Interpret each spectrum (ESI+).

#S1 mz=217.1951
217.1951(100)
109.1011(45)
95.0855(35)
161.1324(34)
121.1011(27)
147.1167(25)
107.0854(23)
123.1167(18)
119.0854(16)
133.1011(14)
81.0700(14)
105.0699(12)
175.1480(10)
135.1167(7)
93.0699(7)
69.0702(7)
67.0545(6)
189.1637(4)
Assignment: Composition C16H25+; not identified further. Elutes at 509 s.
Fragment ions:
- 217.1951: C16H25+ precursor
- 189.1637: C14H21+
- 175.1480: C13H19+
- 161.1324: C12H17+
- 147.1167: C11H15+
- 135.1167: C10H15+
- 133.1011: C10H13+
- 123.1167: C9H15+
- 119.0854: C9H11+
- 109.1011: C8H13+
- 107.0854: C8H11+
- 105.0699: C8H9+
- 95.0855: C7H11+
- 93.0699: C7H9+
- 81.0700: C6H9+
- 69.0702: C5H9+
- 67.0545: C5H7+

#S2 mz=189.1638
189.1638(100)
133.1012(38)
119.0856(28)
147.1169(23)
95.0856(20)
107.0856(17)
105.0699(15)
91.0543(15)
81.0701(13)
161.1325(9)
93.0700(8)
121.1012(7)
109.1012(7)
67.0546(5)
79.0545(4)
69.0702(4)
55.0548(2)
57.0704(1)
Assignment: Composition C14H21+; not identified further. Elutes at 493 s.
Fragment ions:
- 189.1638: C14H21+ precursor
- 161.1325: C12H17+
- 147.1169: C11H15+
- 133.1012: C10H13+
- 119.0856: C9H11+
- 109.1012: C8H13+
- 107.0856: C8H11+
- 105.0699: C8H9+
- 95.0856: C7H11+
- 93.0700: C7H9+
- 91.0543: C7H7+
- 81.0701: C6H9+
- 79.0545: C6H7+
- 69.0702: C5H9+
- 67.0546: C5H7+
- 55.0548: C4H7+

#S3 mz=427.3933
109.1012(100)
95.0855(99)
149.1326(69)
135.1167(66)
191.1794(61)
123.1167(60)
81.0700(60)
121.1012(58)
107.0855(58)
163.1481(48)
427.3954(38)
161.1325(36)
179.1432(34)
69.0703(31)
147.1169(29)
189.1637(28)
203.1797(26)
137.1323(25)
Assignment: Likely formula C30H50O ([M+H]+, ion C30H51O+). Class: Prenol lipids. Elutes at 513 s.
Chance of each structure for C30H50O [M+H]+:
- Friedelin, CC1C(=O)CCC2C1(C)CCC1C2(C)CCC2(C)C3CC(C)(C)CCC3(C)CCC12C: 0.48
- Germanicol, CC1(C)C=C2C3CCC4C5(C)CCC(O)C(C)(C)C5CCC4(C)C3(C)CCC2(C)CC1: 0.08
- CC1C(=O)CCC2C1(C)CCC1(C)C3(C)CCC4(C)CCC(C)(C)CC4C3CCC21C: 0.05
- CC1CC(C)(C)CC2C1CCC1(C)C3CCC4(C)C(C)C(=O)CCC4C3(C)CCC21C: 0.03
- not listed: 0.36
Fragment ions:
- 427.3954: C30H51O+ precursor
- 203.1797: C15H23+
- 191.1794: C14H23+
- 189.1637: C14H21+
- 179.1432: C12H19O+
- 163.1481: C12H19+
- 161.1325: C12H17+
- 149.1326: C11H17+
- 147.1169: C11H15+
- 137.1323: C10H17+
- 135.1167: C10H15+
- 123.1167: C9H15+
- 109.1012: C8H13+
- 107.0855: C8H11+
- 95.0855: C7H11+
- 81.0700: C6H9+
- 69.0703: C5H9+

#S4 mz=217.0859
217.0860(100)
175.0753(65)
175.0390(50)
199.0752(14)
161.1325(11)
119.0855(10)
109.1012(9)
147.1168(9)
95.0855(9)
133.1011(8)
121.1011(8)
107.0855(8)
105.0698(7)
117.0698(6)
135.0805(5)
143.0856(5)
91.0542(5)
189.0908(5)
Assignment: Composition C13H13O3+; not identified further. Elutes at 487 s.
Fragment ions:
- 217.0860: C13H13O3+ precursor
- 199.0752: C13H11O2+
- 189.0908: C12H13O2+
- 175.0753: C11H11O2+
- 175.0390: C10H7O3+
- 143.0856: C11H11+
- 135.0805: C9H11O+
- 133.1011: C10H13+
- 119.0855: C9H11+
- 117.0698: C9H9+
- 105.0698: C8H9+
- 91.0542: C7H7+

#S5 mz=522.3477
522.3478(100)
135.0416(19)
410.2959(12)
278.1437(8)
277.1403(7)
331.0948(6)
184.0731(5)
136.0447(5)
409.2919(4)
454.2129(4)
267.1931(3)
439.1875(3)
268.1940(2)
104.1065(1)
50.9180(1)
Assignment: Not annotated. Elutes at 511 s.

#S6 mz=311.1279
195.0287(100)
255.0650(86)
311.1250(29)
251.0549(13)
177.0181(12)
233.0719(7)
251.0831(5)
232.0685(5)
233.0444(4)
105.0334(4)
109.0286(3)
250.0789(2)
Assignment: Unassigned. Elutes at 510 s.

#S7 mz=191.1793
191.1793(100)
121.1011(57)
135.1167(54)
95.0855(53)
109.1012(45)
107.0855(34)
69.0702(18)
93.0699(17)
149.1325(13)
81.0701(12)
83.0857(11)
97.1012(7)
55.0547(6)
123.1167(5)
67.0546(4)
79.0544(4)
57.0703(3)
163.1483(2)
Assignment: Composition C14H23+; not identified further. Elutes at 519 s.
Fragment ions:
- 191.1793: C14H23+ precursor
- 163.1483: C12H19+
- 149.1325: C11H17+
- 135.1167: C10H15+
- 123.1167: C9H15+
- 109.1012: C8H13+
- 107.0855: C8H11+
- 97.1012: C7H13+
- 95.0855: C7H11+
- 93.0699: C7H9+
- 83.0857: C6H11+
- 81.0701: C6H9+
- 79.0544: C6H7+
- 69.0702: C5H9+
- 67.0546: C5H7+
- 57.0703: C4H9+
- 55.0547: C4H7+

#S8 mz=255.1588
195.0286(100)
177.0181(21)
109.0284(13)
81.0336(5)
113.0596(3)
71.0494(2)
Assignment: Unknown. Elutes at 478 s.

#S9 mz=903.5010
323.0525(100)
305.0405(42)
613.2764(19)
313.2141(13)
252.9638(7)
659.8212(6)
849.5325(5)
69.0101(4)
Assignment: No confident match or formula. Elutes at 527 s.

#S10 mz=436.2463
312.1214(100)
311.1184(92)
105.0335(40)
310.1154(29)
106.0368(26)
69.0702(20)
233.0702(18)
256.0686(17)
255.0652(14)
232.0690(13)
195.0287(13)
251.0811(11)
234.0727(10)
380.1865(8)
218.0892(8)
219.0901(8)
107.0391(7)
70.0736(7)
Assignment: Unassigned. Elutes at 500 s.

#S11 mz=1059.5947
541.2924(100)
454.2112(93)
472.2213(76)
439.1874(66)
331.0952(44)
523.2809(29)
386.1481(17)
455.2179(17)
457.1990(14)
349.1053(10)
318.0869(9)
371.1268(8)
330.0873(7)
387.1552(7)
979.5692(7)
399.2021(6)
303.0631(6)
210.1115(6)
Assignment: Unassigned. Elutes at 484 s.

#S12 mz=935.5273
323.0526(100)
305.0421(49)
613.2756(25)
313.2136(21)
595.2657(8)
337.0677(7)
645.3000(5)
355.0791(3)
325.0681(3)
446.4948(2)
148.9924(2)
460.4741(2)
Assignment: Unknown. Elutes at 512 s.

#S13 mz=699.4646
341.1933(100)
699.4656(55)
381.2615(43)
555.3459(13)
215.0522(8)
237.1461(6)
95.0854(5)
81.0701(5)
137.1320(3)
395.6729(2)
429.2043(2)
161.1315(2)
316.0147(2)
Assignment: Not annotated. Elutes at 506 s.

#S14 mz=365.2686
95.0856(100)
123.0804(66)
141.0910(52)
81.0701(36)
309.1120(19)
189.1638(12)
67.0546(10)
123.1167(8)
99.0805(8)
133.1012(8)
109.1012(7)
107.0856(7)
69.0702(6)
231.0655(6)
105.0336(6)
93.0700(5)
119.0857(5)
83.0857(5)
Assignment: Composition C22H37O4+; not identified further. Elutes at 495 s.
Fragment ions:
- 189.1638: C14H21+
- 141.0910: C8H13O2+
- 133.1012: C10H13+
- 123.1167: C9H15+
- 123.0804: C8H11O+
- 119.0857: C9H11+
- 109.1012: C8H13+
- 107.0856: C8H11+
- 105.0336: C7H5O+
- 99.0805: C6H11O+
- 95.0856: C7H11+
- 93.0700: C7H9+
- 83.0857: C6H11+
- 81.0701: C6H9+
- 69.0702: C5H9+
- 67.0546: C5H7+

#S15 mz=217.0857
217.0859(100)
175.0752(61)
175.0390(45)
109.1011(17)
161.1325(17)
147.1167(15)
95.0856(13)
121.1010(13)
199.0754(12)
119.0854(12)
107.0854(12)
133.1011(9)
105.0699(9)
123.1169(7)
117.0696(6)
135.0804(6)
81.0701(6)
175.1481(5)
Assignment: Composition C13H13O3+; not identified further. Elutes at 513 s.
Fragment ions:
- 217.0859: C13H13O3+ precursor
- 199.0754: C13H11O2+
- 175.0752: C11H11O2+
- 175.0390: C10H7O3+
- 135.0804: C9H11O+
- 133.1011: C10H13+
- 119.0854: C9H11+
- 117.0696: C9H9+
- 105.0699: C8H9+
- 81.0701: C6H9+

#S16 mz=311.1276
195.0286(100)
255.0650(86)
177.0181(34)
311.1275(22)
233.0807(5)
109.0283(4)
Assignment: Not annotated. Elutes at 477 s.

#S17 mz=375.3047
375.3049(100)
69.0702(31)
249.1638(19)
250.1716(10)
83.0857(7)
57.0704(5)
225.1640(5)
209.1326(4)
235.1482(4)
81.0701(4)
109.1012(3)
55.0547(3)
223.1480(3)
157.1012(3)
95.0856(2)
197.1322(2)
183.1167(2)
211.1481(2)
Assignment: Composition C28H39+; not identified further. Elutes at 474 s.
Fragment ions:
- 375.3049: C28H39+ precursor
- 250.1716: C19H22+•
- 249.1638: C19H21+
- 235.1482: C18H19+
- 225.1640: C17H21+
- 223.1480: C17H19+
- 211.1481: C16H19+
- 209.1326: C16H17+
- 197.1322: C15H17+
- 183.1167: C14H15+
- 157.1012: C12H13+
- 109.1012: C8H13+
- 95.0856: C7H11+
- 83.0857: C6H11+
- 81.0701: C6H9+
- 69.0702: C5H9+
- 57.0704: C4H9+
- 55.0547: C4H7+

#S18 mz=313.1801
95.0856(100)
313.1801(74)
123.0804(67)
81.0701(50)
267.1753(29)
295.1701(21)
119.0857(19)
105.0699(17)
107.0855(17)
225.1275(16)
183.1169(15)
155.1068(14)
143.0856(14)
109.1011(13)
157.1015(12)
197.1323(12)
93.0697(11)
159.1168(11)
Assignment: Composition C20H25O3+; not identified further. Elutes at 533 s.
Fragment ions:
- 313.1801: C20H25O3+ precursor
- 295.1701: C20H23O2+
- 267.1753: C19H23O+
- 225.1275: C16H17O+
- 197.1323: C15H17+
- 183.1169: C14H15+
- 159.1168: C12H15+
- 157.1015: C12H13+
- 155.1068: C9H15O2+
- 143.0856: C11H11+
- 123.0804: C8H11O+
- 119.0857: C9H11+
- 109.1011: C8H13+
- 107.0855: C8H11+
- 105.0699: C8H9+
- 95.0856: C7H11+
- 93.0697: C7H9+
- 81.0701: C6H9+

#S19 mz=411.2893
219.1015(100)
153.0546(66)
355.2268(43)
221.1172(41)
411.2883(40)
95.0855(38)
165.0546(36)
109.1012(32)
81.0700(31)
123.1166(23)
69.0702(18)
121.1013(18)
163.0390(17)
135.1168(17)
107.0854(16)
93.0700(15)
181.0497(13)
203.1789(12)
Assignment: Composition C27H39O3+; not identified further. Elutes at 525 s.
Fragment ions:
- 411.2883: C27H39O3+ precursor
- 355.2268: C23H31O3+
- 221.1172: C13H17O3+
- 219.1015: C13H15O3+
- 203.1789: C15H23+
- 165.0546: C9H9O3+
- 163.0390: C9H7O3+
- 153.0546: C8H9O3+
- 135.1168: C10H15+
- 123.1166: C9H15+
- 109.1012: C8H13+
- 107.0854: C8H11+
- 95.0855: C7H11+
- 93.0700: C7H9+
- 81.0700: C6H9+
- 69.0702: C5H9+

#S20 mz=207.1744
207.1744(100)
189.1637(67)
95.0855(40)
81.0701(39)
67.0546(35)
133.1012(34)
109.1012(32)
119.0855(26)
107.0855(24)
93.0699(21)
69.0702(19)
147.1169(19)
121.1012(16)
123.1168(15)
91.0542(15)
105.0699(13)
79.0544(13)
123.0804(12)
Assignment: Composition C14H23O+; not identified further. Elutes at 492 s.
Fragment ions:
- 207.1744: C14H23O+ precursor
- 189.1637: C14H21+
- 147.1169: C11H15+
- 133.1012: C10H13+
- 123.1168: C9H15+
- 123.0804: C8H11O+
- 119.0855: C9H11+
- 109.1012: C8H13+
- 107.0855: C8H11+
- 105.0699: C8H9+
- 95.0855: C7H11+
- 93.0699: C7H9+
- 91.0542: C7H7+
- 81.0701: C6H9+
- 79.0544: C6H7+
- 69.0702: C5H9+
- 67.0546: C5H7+

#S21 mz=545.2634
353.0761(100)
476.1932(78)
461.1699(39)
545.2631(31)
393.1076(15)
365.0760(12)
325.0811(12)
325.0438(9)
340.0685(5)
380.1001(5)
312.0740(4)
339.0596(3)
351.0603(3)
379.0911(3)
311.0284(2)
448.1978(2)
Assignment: Unknown. Elutes at 544 s.

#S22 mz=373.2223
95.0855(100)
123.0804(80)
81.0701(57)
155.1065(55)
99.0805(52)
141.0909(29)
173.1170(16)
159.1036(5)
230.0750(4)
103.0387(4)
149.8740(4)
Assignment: Best ion formula, uncertain: C19H33O7+. Elutes at 534 s.
Fragment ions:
- 173.1170: C9H17O3+
- 155.1065: C9H15O2+
- 141.0909: C8H13O2+
- 123.0804: C8H11O+
- 103.0387: C4H7O3+
- 99.0805: C6H11O+
- 95.0855: C7H11+
- 81.0701: C6H9+

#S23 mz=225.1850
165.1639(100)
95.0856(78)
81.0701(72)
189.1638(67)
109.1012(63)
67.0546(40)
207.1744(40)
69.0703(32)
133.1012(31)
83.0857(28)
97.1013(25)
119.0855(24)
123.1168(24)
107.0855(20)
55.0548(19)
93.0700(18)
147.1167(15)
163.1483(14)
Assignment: Composition C14H25O2+; not identified further. Elutes at 494 s.
Fragment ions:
- 207.1744: C14H23O+
- 189.1638: C14H21+
- 165.1639: C12H21+
- 163.1483: C12H19+
- 147.1167: C11H15+
- 123.1168: C9H15+
- 119.0855: C9H11+
- 109.1012: C8H13+
- 107.0855: C8H11+
- 97.1013: C7H13+
- 95.0856: C7H11+
- 93.0700: C7H9+
- 83.0857: C6H11+
- 81.0701: C6H9+
- 69.0703: C5H9+
- 67.0546: C5H7+
- 55.0548: C4H7+

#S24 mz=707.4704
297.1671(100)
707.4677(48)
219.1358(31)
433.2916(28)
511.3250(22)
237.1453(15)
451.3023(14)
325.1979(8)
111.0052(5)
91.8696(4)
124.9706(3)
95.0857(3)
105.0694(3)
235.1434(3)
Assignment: Unknown. Elutes at 537 s.

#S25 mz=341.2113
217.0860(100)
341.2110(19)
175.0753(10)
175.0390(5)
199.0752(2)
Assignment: Composition C22H29O3+; not identified further. Elutes at 511 s.
Fragment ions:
- 341.2110: C22H29O3+ precursor
- 217.0860: C13H13O3+
- 175.0753: C11H11O2+
- 175.0390: C10H7O3+

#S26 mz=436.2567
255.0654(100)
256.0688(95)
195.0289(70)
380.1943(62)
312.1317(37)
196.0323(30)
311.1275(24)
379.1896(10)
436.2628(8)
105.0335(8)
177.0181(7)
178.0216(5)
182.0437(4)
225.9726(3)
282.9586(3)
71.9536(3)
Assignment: No annotation. Elutes at 539 s.

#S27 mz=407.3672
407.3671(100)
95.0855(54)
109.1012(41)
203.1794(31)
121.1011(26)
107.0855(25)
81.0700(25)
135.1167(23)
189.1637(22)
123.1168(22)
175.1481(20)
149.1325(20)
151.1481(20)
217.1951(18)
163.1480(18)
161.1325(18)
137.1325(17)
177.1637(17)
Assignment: Composition C30H47+; not identified further. Elutes at 498 s.
Fragment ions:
- 407.3671: C30H47+ precursor
- 217.1951: C16H25+
- 203.1794: C15H23+
- 189.1637: C14H21+
- 177.1637: C13H21+
- 175.1481: C13H19+
- 163.1480: C12H19+
- 161.1325: C12H17+
- 151.1481: C11H19+
- 149.1325: C11H17+
- 137.1325: C10H17+
- 135.1167: C10H15+
- 123.1168: C9H15+
- 109.1012: C8H13+
- 107.0855: C8H11+
- 95.0855: C7H11+
- 81.0700: C6H9+

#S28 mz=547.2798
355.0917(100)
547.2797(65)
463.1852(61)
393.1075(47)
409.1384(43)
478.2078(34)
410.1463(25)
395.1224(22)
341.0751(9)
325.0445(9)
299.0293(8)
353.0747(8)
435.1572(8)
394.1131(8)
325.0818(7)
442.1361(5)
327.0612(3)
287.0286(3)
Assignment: Unassigned. Elutes at 539 s.

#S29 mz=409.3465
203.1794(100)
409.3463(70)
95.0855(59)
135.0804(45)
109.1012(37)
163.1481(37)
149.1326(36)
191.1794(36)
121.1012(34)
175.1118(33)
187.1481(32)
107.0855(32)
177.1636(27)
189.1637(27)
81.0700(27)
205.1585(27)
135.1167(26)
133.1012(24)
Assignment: Composition C29H45O+; not identified further. Class: Prenol lipids. Elutes at 484 s.
Fragment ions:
- 409.3463: C29H45O+ precursor
- 205.1585: C14H21O+
- 203.1794: C15H23+
- 191.1794: C14H23+
- 189.1637: C14H21+
- 187.1481: C14H19+
- 177.1636: C13H21+
- 175.1118: C12H15O+
- 163.1481: C12H19+
- 149.1326: C11H17+
- 135.1167: C10H15+
- 135.0804: C9H11O+
- 133.1012: C10H13+
- 109.1012: C8H13+
- 107.0855: C8H11+
- 95.0855: C7H11+
- 81.0700: C6H9+

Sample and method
Source given for the study: environmental samples
MS platform: Q Exactive
Preparation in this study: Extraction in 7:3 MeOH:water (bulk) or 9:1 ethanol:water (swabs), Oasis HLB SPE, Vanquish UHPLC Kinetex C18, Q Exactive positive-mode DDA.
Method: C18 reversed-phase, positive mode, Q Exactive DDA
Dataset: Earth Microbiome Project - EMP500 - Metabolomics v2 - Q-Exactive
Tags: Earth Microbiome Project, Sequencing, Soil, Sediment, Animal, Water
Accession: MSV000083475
